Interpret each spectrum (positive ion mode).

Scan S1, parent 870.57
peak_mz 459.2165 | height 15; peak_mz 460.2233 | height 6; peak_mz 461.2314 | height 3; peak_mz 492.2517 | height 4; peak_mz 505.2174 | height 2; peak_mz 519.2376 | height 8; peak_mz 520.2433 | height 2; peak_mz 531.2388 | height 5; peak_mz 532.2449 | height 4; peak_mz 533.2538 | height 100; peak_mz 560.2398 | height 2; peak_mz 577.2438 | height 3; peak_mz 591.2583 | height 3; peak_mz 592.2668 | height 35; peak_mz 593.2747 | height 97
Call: Not annotated. RT = 10.0 min

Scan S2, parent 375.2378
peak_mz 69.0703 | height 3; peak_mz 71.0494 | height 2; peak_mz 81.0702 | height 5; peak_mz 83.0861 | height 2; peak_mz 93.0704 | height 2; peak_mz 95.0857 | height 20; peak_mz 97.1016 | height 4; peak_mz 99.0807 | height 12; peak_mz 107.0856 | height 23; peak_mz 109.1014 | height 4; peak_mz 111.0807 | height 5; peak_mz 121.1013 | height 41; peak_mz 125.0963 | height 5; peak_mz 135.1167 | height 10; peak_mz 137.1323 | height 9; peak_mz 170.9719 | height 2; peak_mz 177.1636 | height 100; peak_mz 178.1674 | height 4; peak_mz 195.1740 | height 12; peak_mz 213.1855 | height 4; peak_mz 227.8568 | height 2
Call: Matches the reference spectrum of Linarionoside B. Formula C19H34O7, ion [M+H]+, structure CC1=C(CCC(C)OC2OC(CO)C(O)C(O)C2O)C(C)(C)CC(O)C1. Stereochemistry is not determined. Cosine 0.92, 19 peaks. RT = 2.1 min

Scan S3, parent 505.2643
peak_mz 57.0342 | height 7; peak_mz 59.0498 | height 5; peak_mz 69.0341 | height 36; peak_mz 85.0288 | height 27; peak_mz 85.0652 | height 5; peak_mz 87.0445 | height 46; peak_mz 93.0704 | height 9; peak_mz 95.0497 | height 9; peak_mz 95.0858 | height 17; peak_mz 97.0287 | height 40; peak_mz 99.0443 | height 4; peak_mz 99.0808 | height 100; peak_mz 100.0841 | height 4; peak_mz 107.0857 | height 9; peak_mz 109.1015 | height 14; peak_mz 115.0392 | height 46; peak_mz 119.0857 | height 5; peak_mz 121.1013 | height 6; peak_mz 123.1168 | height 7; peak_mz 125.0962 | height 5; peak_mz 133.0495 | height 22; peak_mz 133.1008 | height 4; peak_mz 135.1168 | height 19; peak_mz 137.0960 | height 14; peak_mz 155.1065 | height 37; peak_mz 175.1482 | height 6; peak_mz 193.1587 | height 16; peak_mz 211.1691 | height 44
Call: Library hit: CC1CCC2(O1)C(C)(C)CC(OC1OC(COC3OCC(O)(CO)C3O)C(O)C(O)C1O)CC2(C)O; C24H42O12; [M+H-H2O]+. No standard was run, so an isomer is possible. RT = 2.2 min

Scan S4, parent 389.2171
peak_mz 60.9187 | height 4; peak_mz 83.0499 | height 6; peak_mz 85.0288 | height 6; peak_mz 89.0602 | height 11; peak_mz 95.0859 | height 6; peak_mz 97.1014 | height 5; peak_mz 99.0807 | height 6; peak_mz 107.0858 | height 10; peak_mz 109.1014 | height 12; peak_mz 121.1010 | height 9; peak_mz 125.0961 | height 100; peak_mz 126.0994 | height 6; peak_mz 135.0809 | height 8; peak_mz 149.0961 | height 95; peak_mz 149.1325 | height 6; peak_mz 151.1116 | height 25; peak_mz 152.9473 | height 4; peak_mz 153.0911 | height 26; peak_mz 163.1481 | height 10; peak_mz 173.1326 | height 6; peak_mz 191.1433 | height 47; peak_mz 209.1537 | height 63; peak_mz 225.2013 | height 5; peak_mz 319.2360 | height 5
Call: Level 3: C19H32O8 | [M+H]+ | icariside B5 or isomer | C1(O)C(OC(C)CCC2(O)C(C)=CC(=O)CC2(C)C)OC(CO)C(O)C1O. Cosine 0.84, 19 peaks. RT = 1.7 min

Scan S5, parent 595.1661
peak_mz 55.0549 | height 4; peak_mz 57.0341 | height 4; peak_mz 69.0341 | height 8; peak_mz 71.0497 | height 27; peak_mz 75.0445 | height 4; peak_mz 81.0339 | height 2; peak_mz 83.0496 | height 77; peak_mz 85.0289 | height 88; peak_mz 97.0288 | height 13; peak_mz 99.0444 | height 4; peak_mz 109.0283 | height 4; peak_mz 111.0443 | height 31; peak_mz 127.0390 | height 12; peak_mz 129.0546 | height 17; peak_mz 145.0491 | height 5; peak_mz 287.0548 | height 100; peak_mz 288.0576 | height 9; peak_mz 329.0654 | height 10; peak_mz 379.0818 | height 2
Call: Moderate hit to Kaempferol-3-O-glucosyl(1-2)rhamnoside, CC1OC(Oc2c(-c3ccc(O)cc3)oc3cc(O)cc(O)c3c2=O)C(OC2OC(CO)C(O)C(O)C2O)C(O)C1O; C27H30O15 as [M+H]+. The formula is firmer than the structure. RT = 2.3 min

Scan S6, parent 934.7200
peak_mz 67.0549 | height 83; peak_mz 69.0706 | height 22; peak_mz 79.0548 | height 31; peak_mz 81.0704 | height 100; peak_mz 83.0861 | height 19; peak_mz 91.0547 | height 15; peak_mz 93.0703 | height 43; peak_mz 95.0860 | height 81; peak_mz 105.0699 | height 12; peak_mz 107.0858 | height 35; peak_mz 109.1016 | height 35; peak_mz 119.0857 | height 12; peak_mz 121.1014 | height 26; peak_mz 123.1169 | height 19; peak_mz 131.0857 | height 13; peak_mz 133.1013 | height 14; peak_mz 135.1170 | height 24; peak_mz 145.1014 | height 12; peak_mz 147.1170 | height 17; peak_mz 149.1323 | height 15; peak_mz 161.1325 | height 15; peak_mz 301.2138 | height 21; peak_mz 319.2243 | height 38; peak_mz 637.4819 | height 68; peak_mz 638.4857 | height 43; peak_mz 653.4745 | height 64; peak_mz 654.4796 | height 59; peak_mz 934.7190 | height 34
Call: Level 4: C51H100NO13+. RT = 10.6 min

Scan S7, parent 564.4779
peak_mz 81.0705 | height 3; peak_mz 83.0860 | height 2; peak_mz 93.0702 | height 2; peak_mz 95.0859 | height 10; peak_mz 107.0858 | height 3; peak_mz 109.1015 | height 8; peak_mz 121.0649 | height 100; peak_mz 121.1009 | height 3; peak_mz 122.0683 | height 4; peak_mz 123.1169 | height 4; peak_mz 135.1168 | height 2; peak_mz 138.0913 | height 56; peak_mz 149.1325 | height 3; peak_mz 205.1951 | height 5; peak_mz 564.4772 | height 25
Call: Lipid FA 30:4 amide of tyramine (C38H61NO2, [M+H]+), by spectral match. RT = 9.1 min

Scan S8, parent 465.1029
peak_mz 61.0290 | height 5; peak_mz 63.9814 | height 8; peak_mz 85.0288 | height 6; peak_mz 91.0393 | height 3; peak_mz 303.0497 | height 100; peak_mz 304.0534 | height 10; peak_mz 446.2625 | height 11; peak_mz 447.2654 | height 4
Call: C21H20O12, seen as [M+H]+. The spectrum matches Hyperoside, O=c1c(OC2OC(CO)C(O)C(O)C2O)c(-c2ccc(O)c(O)c2)oc2cc(O)cc(O)c12 (MSI level 2). Alternative with the same formula: Isoquercitroside (O=c1c(OC2OC(C(O)CO)C(O)C2O)c(-c2ccc(O)c(O)c2)oc2cc(O)cc(O)c12). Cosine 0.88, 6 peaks. RT = 1.9 min

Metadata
Organism: Euphorbiaceae
Mass spectrometer: Q-Exactive Plus
Preparation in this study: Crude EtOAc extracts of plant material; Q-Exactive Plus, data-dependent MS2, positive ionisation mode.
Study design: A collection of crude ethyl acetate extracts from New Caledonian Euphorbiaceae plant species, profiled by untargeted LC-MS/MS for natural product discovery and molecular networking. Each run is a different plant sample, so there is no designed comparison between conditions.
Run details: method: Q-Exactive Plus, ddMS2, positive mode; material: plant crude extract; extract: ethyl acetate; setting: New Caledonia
Project: New Caledonian Euphorbiaceae part1
